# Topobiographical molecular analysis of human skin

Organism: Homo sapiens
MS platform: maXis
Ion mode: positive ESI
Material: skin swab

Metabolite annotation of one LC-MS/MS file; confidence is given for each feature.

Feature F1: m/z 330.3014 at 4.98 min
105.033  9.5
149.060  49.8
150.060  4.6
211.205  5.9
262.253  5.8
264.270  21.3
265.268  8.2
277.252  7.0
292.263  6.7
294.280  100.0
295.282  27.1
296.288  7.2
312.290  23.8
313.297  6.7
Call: C19H40NO3+; most likely C19H39NO3 as [M+H]+. No structure assigned. Confidence 0.90.

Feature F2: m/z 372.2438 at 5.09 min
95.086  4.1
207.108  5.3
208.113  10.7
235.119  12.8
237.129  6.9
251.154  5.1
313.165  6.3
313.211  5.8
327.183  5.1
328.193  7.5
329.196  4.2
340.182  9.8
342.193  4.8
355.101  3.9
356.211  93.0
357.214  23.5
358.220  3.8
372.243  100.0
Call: The ion is C25H30N3+. Confidence 0.99.

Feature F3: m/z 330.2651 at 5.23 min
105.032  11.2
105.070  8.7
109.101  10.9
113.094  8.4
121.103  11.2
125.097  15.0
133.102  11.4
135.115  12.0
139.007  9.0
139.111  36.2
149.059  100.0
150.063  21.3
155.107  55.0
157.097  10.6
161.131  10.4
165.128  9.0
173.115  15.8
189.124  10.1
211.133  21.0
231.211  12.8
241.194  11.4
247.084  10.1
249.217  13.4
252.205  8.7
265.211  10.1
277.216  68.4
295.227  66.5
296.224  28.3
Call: The ion is C18H36NO4+. Confidence 0.94.

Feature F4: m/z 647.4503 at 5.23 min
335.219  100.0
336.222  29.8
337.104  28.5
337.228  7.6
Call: The ion is C36H64NaO8+. Confidence 0.98.

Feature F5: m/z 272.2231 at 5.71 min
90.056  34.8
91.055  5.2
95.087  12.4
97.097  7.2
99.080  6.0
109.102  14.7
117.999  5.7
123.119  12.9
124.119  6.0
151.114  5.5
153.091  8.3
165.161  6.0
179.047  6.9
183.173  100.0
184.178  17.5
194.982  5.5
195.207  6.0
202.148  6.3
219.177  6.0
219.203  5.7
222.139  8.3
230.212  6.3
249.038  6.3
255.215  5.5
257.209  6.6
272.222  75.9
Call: C15H30NO3+; most likely C15H29NO3 as [M+H]+. No structure assigned. Likely class: Carboxylic acids and derivatives. Confidence 0.92.
